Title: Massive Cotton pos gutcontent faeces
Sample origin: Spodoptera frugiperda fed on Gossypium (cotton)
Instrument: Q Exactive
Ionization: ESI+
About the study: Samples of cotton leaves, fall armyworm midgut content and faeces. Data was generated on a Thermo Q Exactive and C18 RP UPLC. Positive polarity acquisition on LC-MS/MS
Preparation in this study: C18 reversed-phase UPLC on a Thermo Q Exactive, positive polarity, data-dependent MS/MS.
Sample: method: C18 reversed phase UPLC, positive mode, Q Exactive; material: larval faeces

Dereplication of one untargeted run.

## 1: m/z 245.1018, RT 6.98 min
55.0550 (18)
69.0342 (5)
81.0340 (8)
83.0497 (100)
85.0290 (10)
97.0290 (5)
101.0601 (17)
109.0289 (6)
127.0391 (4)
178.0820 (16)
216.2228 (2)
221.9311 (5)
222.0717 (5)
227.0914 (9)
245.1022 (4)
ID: Level 3: related to the [M+H]+ ion of 2-methyl-3-[(2S,3R,4S,5S,6R)-3,4,5-trihydroxy-6-(hydroxymethyl)oxan-2-yl]oxypyran-4-one, Cc1occc(=O)c1OC1OC(CO)C(O)C(O)C1O, with -CO2 (-43.9898 Da). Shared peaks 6, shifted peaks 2. That gives C11H16O6 ([M+H]+). The link is tentative.
Peak formulas, by exact mass: 69.0342 C4H5O+ (C7H12O5 lost); 81.0340 C5H5O+ (C6H12O5 lost); 83.0497 C5H7O+ (C6H10O5 lost); 85.0290 C4H5O2+ (C7H12O4 lost); 97.0290 C5H5O2+ (C6H12O4 lost); 101.0601 C5H9O2+ (C6H8O4 lost); 109.0289 C6H5O2+ (C5H12O4 lost); 127.0391 C6H7O3+ (C5H10O3 lost); 245.1022 C11H17O6+ (precursor)

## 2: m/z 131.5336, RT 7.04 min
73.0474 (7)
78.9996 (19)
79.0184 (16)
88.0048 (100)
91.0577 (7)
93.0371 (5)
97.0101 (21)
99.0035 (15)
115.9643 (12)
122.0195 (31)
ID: Unknown.

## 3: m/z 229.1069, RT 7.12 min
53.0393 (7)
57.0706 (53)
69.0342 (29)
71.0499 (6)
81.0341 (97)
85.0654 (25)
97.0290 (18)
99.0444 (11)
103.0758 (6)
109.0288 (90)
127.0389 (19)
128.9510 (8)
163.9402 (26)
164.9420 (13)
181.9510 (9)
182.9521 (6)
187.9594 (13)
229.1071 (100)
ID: Composition C11H17O5+; not identified further.
Chance of each structure for C11H20O7 [M+H-2H2O]+: CC(C)CC(=O)OC1C(O)C(O)C(O)C(O)C1O (in silico), p=0.08; CCC(C)C(=O)OC1C(O)C(O)C(O)C(O)C1O (in silico), p=0.03; something else, p=0.89
Peak formulas, by exact mass: 53.0393 C4H5+ (C7H12O5 lost); 57.0706 C4H9+ (C7H8O5 lost); 69.0342 C4H5O+ (C7H12O4 lost); 71.0499 C4H7O+ (C7H10O4 lost); 81.0341 C5H5O+ (C6H12O4 lost); 85.0654 C5H9O+ (C6H8O4 lost); 97.0290 C5H5O2+ (C6H12O3 lost); 99.0444 C5H7O2+ (C6H10O3 lost); 103.0758 C5H11O2+ (C6H6O3 lost); 109.0288 C6H5O2+ (C5H12O3 lost); 127.0389 C6H7O3+ (C5H10O2 lost); 229.1071 C11H17O5+ (precursor)

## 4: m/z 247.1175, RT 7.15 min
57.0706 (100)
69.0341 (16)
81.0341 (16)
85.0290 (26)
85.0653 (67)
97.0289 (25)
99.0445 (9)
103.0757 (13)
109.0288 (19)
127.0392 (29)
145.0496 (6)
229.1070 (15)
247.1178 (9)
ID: Composition C11H19O6+; not identified further.
Peak formulas, by exact mass: 57.0706 C4H9+ (C7H10O6 lost); 69.0341 C4H5O+ (C7H14O5 lost); 81.0341 C5H5O+ (C6H14O5 lost); 85.0290 C4H5O2+ (C7H14O4 lost); 85.0653 C5H9O+ (C6H10O5 lost); 97.0289 C5H5O2+ (C6H14O4 lost); 99.0445 C5H7O2+ (C6H12O4 lost); 103.0757 C5H11O2+ (C6H8O4 lost); 109.0288 C6H5O2+ (C5H14O4 lost); 127.0392 C6H7O3+ (C5H12O3 lost); 145.0496 C6H9O4+ (C5H10O2 lost); 229.1070 C11H17O5+ (H2O lost); 247.1178 C11H19O6+ (precursor)

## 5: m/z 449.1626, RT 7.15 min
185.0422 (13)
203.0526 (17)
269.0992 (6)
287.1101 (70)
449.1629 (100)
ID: Likely formula C17H30O12 ([M+Na]+, ion C17H30NaO12+).
Chance of each structure for C17H30O12 [M+Na]+: CC(C)CC(=O)OC1C(CO)OC(OC2(CO)OC(CO)C(O)C2O)C(O)C1O, p=0.04; CC(C)CC(=O)OC1C(OC2(CO)OC(CO)C(O)C2O)OC(CO)C(O)C1O, p=0.03; beta-Fructofuranosyl 4-O-(2-methylbutanoyl)-glucopyranoside, CCC(C)C(=O)OC1C(CO)OC(OC2(CO)OC(CO)C(O)C2O)C(O)C1O, p=0.03; something else, p=0.90
Peak formulas, by exact mass: 185.0422 C6H10NaO5+; 203.0526 C6H12NaO6+; 269.0992 C11H18NaO6+ (C6H12O6 lost); 287.1101 C11H20NaO7+ (C6H10O5 lost); 449.1629 C17H30NaO12+ (precursor)

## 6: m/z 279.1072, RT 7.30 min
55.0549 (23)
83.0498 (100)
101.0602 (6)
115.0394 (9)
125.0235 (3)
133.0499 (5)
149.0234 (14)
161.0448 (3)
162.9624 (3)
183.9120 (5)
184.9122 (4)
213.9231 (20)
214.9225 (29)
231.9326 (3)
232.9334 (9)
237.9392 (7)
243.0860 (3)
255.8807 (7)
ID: Likely formula C11H18O8 ([M+H]+, ion C11H19O8+).
Chance of each structure for C11H18O8 [M+H]+: CC=C(C)C(=O)OC(=O)C(O)C(O)C(O)C(O)CO, p=0.21; something else, p=0.79
Peak formulas, by exact mass: 55.0549 C4H7+; 83.0498 C5H7O+ (C6H12O7 lost); 101.0602 C5H9O2+ (C6H10O6 lost); 115.0394 C5H7O3+ (C6H12O5 lost); 133.0499 C5H9O4+ (C6H10O4 lost); 149.0234 C8H5O3+ (C3H14O5 lost)

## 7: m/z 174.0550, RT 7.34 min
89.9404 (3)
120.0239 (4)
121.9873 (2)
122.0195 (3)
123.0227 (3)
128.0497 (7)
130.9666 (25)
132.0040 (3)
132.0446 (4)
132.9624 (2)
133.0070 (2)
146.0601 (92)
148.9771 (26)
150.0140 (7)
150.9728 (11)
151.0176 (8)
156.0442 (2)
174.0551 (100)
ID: Composition C10H8NO2+; not identified further.
Peak formulas, by exact mass: 128.0497 C9H6N+ (CH2O2 lost); 132.0446 C8H6NO+ (C2H2O lost); 146.0601 C9H8NO+ (CO lost); 174.0551 C10H8NO2+ (precursor)

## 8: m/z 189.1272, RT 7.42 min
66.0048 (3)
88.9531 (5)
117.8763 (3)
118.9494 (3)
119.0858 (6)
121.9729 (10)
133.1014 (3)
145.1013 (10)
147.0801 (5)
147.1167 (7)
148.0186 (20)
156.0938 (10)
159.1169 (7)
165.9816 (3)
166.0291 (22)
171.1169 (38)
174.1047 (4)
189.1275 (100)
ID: Composition C13H17O+; not identified further.
Peak formulas, by exact mass: 119.0858 C9H11+ (C4H6O lost); 133.1014 C10H13+ (C3H4O lost); 145.1013 C11H13+ (C2H4O lost); 147.0801 C10H11O+ (C3H6 lost); 147.1167 C11H15+ (C2H2O lost); 156.0938 C12H12+•; 159.1169 C12H15+ (CH2O lost); 171.1169 C13H15+ (H2O lost); 174.1047 C12H14O+•; 189.1275 C13H17O+ (precursor)

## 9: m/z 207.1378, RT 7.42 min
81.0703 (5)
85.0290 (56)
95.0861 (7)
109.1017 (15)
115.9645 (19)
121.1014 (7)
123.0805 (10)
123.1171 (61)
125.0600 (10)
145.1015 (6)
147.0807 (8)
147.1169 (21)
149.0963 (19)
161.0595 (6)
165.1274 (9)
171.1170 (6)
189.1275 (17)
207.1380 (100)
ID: Composition C13H19O2+; not identified further.
Peak formulas, by exact mass: 81.0703 C6H9+ (C7H10O2 lost); 85.0290 C4H5O2+ (C9H14 lost); 95.0861 C7H11+ (C6H8O2 lost); 109.1017 C8H13+ (C5H6O2 lost); 121.1014 C9H13+ (C4H6O2 lost); 123.0805 C8H11O+ (C5H8O lost); 123.1171 C9H15+ (C4H4O2 lost); 125.0600 C7H9O2+ (C6H10 lost); 145.1015 C11H13+ (C2H6O2 lost); 147.0807 C10H11O+ (C3H8O lost); 147.1169 C11H15+ (C2H4O2 lost); 149.0963 C10H13O+ (C3H6O lost); 165.1274 C11H17O+ (C2H2O lost); 171.1170 C13H15+ (2 H2O lost); 189.1275 C13H17O+ (H2O lost); 207.1380 C13H19O2+ (precursor)

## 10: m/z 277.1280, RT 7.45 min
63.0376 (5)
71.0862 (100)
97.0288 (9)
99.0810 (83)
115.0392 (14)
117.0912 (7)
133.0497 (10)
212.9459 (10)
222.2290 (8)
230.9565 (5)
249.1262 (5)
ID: Composition C12H21O7+; not identified further.
Peak formulas, by exact mass: 71.0862 C5H11+; 97.0288 C5H5O2+ (C7H16O5 lost); 99.0810 C6H11O+ (C6H10O6 lost); 115.0392 C5H7O3+ (C7H14O4 lost); 117.0912 C6H13O2+ (C6H8O5 lost); 133.0497 C5H9O4+ (C7H12O3 lost)

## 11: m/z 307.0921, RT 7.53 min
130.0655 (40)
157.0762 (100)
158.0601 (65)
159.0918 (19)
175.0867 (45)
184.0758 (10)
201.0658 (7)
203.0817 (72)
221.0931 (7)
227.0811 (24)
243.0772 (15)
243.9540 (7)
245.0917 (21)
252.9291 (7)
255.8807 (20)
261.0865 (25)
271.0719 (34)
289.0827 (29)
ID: Likely formula C14H14N2O6 ([M+H]+, ion C14H15N2O6+).
Peak formulas, by exact mass: 130.0655 C9H8N+ (C5H7NO6 lost); 157.0762 C10H9N2+ (C4H6O6 lost); 158.0601 C10H8NO+ (C4H7NO5 lost); 159.0918 C10H11N2+ (C4H4O6 lost); 175.0867 C10H11N2O+ (C4H4O5 lost); 184.0758 C12H10NO+ (C2H5NO5 lost); 201.0658 C11H9N2O2+ (C3H6O4 lost); 203.0817 C11H11N2O2+ (C3H4O4 lost); 221.0931 C11H13N2O3+ (C3H2O3 lost); 227.0811 C13H11N2O2+ (CH4O4 lost); 243.0772 C13H11N2O3+ (CH2O2 + H2O lost); 245.0917 C13H13N2O3+ (CH2O3 lost); 271.0719 C14H11N2O4+ (2 H2O lost); 289.0827 C14H13N2O5+ (H2O lost)

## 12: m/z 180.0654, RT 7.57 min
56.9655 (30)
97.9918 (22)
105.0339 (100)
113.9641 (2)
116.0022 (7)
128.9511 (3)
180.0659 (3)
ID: Composition C9H10NO3+; not identified further.
Peak formulas, by exact mass: 105.0339 C7H5O+ (C2H5NO2 lost); 180.0659 C9H10NO3+ (precursor)

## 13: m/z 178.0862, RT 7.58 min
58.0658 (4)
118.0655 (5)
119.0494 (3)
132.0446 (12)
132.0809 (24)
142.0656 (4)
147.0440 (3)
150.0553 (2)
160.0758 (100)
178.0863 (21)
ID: Composition C10H12NO2+; not identified further. Possibly formed in the source.
Peak formulas, by exact mass: 118.0655 C8H8N+ (C2H4O2 lost); 132.0446 C8H6NO+ (C2H6O lost); 132.0809 C9H10N+ (CH2O2 lost); 160.0758 C10H10NO+ (H2O lost); 178.0863 C10H12NO2+ (precursor)

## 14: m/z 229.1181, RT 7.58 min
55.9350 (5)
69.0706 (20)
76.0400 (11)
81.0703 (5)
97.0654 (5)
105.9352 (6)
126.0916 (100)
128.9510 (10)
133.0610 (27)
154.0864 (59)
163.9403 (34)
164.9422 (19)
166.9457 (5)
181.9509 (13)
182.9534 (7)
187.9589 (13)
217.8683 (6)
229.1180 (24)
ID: Composition C10H17N2O4+; not identified further.
Peak formulas, by exact mass: 69.0706 C5H9+ (C5H8N2O4 lost); 76.0400 C2H6NO2+ (C8H11NO2 lost); 81.0703 C6H9+ (C4H8N2O4 lost); 97.0654 C6H9O+ (C4H8N2O3 lost); 126.0916 C7H12NO+ (C3H5NO3 lost); 133.0610 C4H9N2O3+ (C6H8O lost); 154.0864 C8H12NO2+ (C2H5NO2 lost); 229.1180 C10H17N2O4+ (precursor)

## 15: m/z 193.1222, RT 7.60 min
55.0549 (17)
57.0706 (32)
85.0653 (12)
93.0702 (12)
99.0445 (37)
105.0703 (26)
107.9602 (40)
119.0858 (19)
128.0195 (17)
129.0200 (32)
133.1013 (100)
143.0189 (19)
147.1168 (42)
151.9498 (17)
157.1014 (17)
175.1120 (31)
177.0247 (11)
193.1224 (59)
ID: Composition C12H17O2+; not identified further.
Peak formulas, by exact mass: 55.0549 C4H7+ (C8H10O2 lost); 57.0706 C4H9+ (C8H8O2 lost); 85.0653 C5H9O+ (C7H8O lost); 93.0702 C7H9+ (C5H8O2 lost); 99.0445 C5H7O2+ (C7H10 lost); 105.0703 C8H9+ (C4H8O2 lost); 119.0858 C9H11+ (C3H6O2 lost); 133.1013 C10H13+ (C2H4O2 lost); 147.1168 C11H15+ (CH2O2 lost); 157.1014 C12H13+ (2 H2O lost); 175.1120 C12H15O+ (H2O lost); 193.1224 C12H17O2+ (precursor)

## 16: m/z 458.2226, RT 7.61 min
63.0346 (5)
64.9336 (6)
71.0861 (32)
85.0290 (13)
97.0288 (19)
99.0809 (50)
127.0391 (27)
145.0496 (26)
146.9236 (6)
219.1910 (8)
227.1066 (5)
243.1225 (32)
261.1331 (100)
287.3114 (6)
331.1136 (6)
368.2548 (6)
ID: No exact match. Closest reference: Glucopyranoside, alpha-D-glucopyranosyl, 3-(2-methylpropanoate), CC(C)C(=O)OC1C(O)C(CO)OC(OC2OC(CO)C(O)C(O)C2O)C1O ([M+NH4]+ 430.1919), shifted by +28.0313 (+C2H4). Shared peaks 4, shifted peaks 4. Likely C18H32O12, observed as [M+NH4]+. The link is tentative.
Peak formulas, by exact mass: 71.0861 C5H11+; 85.0290 C4H5O2+; 97.0288 C5H5O2+; 99.0809 C6H11O+; 127.0391 C6H7O3+; 145.0496 C6H9O4+; 243.1225 C12H19O5+; 261.1331 C12H21O6+ (C6H15NO6 lost)

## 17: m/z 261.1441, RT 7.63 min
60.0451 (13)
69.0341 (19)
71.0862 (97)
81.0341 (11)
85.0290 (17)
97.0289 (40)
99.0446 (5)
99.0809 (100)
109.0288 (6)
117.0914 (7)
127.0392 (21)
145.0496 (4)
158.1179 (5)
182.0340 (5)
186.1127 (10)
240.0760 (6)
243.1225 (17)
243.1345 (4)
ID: Likely formula C11H20N2O5 ([M+H]+, ion C11H21N2O5+).
Peak formulas, by exact mass: 60.0451 C2H6NO+; 69.0341 C4H5O+ (C7H16N2O4 lost); 71.0862 C5H11+ (C6H10N2O5 lost); 81.0341 C5H5O+ (C6H16N2O4 lost); 85.0290 C4H5O2+ (C7H16N2O3 lost); 97.0289 C5H5O2+ (C6H16N2O3 lost); 99.0446 C5H7O2+ (C6H14N2O3 lost); 99.0809 C6H11O+ (C5H10N2O4 lost); 109.0288 C6H5O2+ (C5H16N2O3 lost); 117.0914 C6H13O2+ (C5H8N2O3 lost); 127.0392 C6H7O3+ (C5H14N2O2 lost); 158.1179 C8H16NO2+ (C3H5NO3 lost); 186.1127 C9H16NO3+ (C2H5NO2 lost); 243.1345 C11H19N2O4+ (H2O lost)

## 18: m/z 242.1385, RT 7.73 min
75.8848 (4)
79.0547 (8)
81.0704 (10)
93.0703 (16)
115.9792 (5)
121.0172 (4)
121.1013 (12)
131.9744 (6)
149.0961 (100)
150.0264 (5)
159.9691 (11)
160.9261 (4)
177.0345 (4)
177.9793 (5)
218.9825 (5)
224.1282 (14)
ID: Composition C12H20NO4+; not identified further. Class: Carboxylic acids and derivatives.
Peak formulas, by exact mass: 79.0547 C6H7+ (C6H13NO4 lost); 81.0704 C6H9+ (C6H11NO4 lost); 93.0703 C7H9+ (C5H11NO4 lost); 121.1013 C9H13+ (C3H7NO4 lost); 149.0961 C10H13O+ (C2H7NO3 lost); 224.1282 C12H18NO3+ (H2O lost)

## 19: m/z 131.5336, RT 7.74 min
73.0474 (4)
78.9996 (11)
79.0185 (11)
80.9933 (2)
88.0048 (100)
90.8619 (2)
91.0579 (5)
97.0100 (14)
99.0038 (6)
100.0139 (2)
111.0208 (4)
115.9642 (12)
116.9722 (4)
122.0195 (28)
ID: No confident match or formula.

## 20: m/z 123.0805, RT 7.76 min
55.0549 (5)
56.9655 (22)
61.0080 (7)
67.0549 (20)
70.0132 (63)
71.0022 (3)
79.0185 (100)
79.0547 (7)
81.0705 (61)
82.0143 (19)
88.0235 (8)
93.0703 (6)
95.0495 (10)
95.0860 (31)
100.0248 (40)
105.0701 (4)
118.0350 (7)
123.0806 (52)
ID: Likely formula C8H10O ([M+H]+, ion C8H11O+).
Peak formulas, by exact mass: 55.0549 C4H7+ (C4H4O lost); 67.0549 C5H7+ (C3H4O lost); 79.0185 C5H3O+ (C3H8 lost); 79.0547 C6H7+ (C2H4O lost); 81.0705 C6H9+ (C2H2O lost); 93.0703 C7H9+ (CH2O lost); 95.0495 C6H7O+ (C2H4 lost); 95.0860 C7H11+ (CO lost); 123.0806 C8H11O+ (precursor)

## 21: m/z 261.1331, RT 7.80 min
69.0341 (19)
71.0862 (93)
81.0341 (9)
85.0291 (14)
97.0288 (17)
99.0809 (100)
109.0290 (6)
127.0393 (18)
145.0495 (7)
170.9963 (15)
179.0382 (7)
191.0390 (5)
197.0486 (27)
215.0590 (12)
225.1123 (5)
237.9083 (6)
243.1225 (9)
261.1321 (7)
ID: Composition C12H21O6+; not identified further.
Peak formulas, by exact mass: 69.0341 C4H5O+ (C8H16O5 lost); 71.0862 C5H11+ (C7H10O6 lost); 81.0341 C5H5O+ (C7H16O5 lost); 85.0291 C4H5O2+ (C8H16O4 lost); 97.0288 C5H5O2+ (C7H16O4 lost); 99.0809 C6H11O+ (C6H10O5 lost); 109.0290 C6H5O2+ (C6H16O4 lost); 127.0393 C6H7O3+ (C6H14O3 lost); 145.0495 C6H9O4+ (C6H12O2 lost); 225.1123 C12H17O4+ (2 H2O lost); 243.1225 C12H19O5+ (H2O lost); 261.1321 C12H21O6+ (precursor)

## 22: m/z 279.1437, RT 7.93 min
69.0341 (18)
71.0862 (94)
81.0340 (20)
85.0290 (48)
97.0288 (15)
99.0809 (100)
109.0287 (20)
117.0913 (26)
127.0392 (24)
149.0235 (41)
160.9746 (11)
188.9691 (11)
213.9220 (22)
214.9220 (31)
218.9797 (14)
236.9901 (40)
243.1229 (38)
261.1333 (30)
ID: Composition C12H23O7+; not identified further.
Chance of each structure for C12H22O7 [M+H]+: CCCCCC(=O)OCC1OC(O)C(O)C(O)C1O, p=0.14; (2,3,4,5-tetrahydroxyoxan-2-yl)methyl hexanoate, CCCCCC(=O)OCC1(O)OCC(O)C(O)C1O, p=0.07; CCCCCC(=O)OC1OC(CO)C(O)C(O)C1O (in silico), p=0.03; something else, p=0.76
Peak formulas, by exact mass: 69.0341 C4H5O+; 71.0862 C5H11+; 81.0340 C5H5O+ (C7H18O6 lost); 85.0290 C4H5O2+ (C8H18O5 lost); 97.0288 C5H5O2+ (C7H18O5 lost); 99.0809 C6H11O+ (C6H12O6 lost); 109.0287 C6H5O2+ (C6H18O5 lost); 117.0913 C6H13O2+ (C6H10O5 lost); 127.0392 C6H7O3+ (C6H16O4 lost); 149.0235 C8H5O3+ (C4H18O4 lost); 243.1229 C12H19O5+ (2 H2O lost); 261.1333 C12H21O6+ (H2O lost)

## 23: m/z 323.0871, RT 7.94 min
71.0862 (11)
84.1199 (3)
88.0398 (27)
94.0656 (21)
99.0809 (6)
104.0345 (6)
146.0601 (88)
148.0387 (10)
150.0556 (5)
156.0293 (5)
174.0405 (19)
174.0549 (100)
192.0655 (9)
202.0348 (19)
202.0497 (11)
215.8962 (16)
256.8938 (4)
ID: C14H15N2O7+ fits the precursor and fragments; [M+H]+ of C14H14N2O7. Structure not assigned.
Peak formulas, by exact mass: 88.0398 C3H6NO2+; 94.0656 C6H8N+; 99.0809 C6H11O+; 104.0345 C3H6NO3+; 146.0601 C9H8NO+ (C5H7NO6 lost); 148.0387 C8H6NO2+ (C6H9NO5 lost); 150.0556 C8H8NO2+ (C6H7NO5 lost); 156.0293 C6H6NO4+ (C8H9NO3 lost); 174.0405 C6H8NO5+ (C8H7NO2 lost); 174.0549 C10H8NO2+ (C4H7NO5 lost); 192.0655 C10H10NO3+ (C4H5NO4 lost); 202.0348 C7H8NO6+ (C7H7NO lost); 202.0497 C11H8NO3+ (C3H7NO4 lost)

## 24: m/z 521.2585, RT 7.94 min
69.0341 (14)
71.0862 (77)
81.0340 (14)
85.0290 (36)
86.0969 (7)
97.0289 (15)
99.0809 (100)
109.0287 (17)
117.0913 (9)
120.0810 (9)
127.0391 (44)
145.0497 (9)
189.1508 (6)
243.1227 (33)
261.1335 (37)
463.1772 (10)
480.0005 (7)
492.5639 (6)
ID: Composition C24H41O12+; not identified further.
Peak formulas, by exact mass: 69.0341 C4H5O+; 71.0862 C5H11+; 81.0340 C5H5O+; 85.0290 C4H5O2+; 97.0289 C5H5O2+; 99.0809 C6H11O+; 109.0287 C6H5O2+; 117.0913 C6H13O2+; 127.0391 C6H7O3+; 145.0497 C6H9O4+; 243.1227 C12H19O5+; 261.1335 C12H21O6+

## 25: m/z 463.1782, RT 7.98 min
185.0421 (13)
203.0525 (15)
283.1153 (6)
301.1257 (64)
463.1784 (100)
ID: Likely formula C18H32O12 ([M+Na]+, ion C18H32NaO12+).
Peak formulas, by exact mass: 185.0421 C6H10NaO5+; 203.0525 C6H12NaO6+; 283.1153 C12H20NaO6+ (C6H12O6 lost); 301.1257 C12H22NaO7+ (C6H10O5 lost); 463.1784 C18H32NaO12+ (precursor)

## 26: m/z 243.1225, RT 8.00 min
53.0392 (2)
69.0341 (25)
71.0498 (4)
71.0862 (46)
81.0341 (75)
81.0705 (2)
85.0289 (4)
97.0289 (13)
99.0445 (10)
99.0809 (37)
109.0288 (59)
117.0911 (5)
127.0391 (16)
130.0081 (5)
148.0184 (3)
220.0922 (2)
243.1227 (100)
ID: Composition C12H19O5+; not identified further.
Peak formulas, by exact mass: 69.0341 C4H5O+ (C8H14O4 lost); 71.0498 C4H7O+ (C8H12O4 lost); 71.0862 C5H11+ (C7H8O5 lost); 81.0341 C5H5O+ (C7H14O4 lost); 85.0289 C4H5O2+ (C8H14O3 lost); 97.0289 C5H5O2+ (C7H14O3 lost); 99.0445 C5H7O2+ (C7H12O3 lost); 99.0809 C6H11O+ (C6H8O4 lost); 109.0288 C6H5O2+ (C6H14O3 lost); 117.0911 C6H13O2+ (C6H6O3 lost); 127.0391 C6H7O3+ (C6H12O2 lost); 243.1227 C12H19O5+ (precursor)

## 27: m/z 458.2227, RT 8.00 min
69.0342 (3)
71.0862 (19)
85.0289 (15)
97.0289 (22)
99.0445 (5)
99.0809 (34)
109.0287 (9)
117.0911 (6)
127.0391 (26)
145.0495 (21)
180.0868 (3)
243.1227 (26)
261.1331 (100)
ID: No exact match. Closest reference: Glucopyranoside, alpha-D-glucopyranosyl, 3-(2-methylpropanoate), CC(C)C(=O)OC1C(O)C(CO)OC(OC2OC(CO)C(O)C(O)C2O)C1O ([M+NH4]+ 430.1919), shifted by +28.0313 (+C2H4). 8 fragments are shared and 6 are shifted. That gives C18H32O12 ([M+NH4]+). The scaffold is a hypothesis.
Peak formulas, by exact mass: 69.0342 C4H5O+; 71.0862 C5H11+; 85.0289 C4H5O2+; 97.0289 C5H5O2+; 99.0445 C5H7O2+; 99.0809 C6H11O+; 109.0287 C6H5O2+; 117.0911 C6H13O2+; 127.0391 C6H7O3+; 145.0495 C6H9O4+; 243.1227 C12H19O5+; 261.1331 C12H21O6+ (C6H15NO6 lost)

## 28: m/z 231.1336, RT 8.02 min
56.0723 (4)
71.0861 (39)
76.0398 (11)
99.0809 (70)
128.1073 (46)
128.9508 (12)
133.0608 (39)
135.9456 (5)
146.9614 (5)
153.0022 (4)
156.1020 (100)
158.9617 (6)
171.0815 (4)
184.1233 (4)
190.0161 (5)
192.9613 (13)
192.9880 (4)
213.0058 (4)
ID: Likely formula C10H18N2O4 ([M+H]+, ion C10H19N2O4+).
Chance of each structure for C10H18N2O4 [M+H]+: 2-[[2-(hexanoylamino)acetyl]amino]acetic acid, CCCCCC(=O)NCC(=O)NCC(=O)O (in silico), p=0.17; something else, p=0.83
Peak formulas, by exact mass: 71.0861 C5H11+ (C5H8N2O4 lost); 76.0398 C2H6NO2+ (C8H13NO2 lost); 99.0809 C6H11O+ (C4H8N2O3 lost); 128.1073 C7H14NO+ (C3H5NO3 lost); 133.0608 C4H9N2O3+ (C6H10O lost); 156.1020 C8H14NO2+ (C2H5NO2 lost)

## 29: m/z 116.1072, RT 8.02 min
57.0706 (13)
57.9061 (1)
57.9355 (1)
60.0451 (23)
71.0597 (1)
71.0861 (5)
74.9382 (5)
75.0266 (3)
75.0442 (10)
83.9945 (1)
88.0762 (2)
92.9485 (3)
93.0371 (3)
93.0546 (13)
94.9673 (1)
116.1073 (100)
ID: Composition C6H14NO+; not identified further.
Peak formulas, by exact mass: 57.0706 C4H9+ (C2H5NO lost); 60.0451 C2H6NO+ (C4H8 lost); 71.0861 C5H11+ (CH3NO lost); 88.0762 C4H10NO+ (C2H4 lost); 116.1073 C6H14NO+ (precursor)
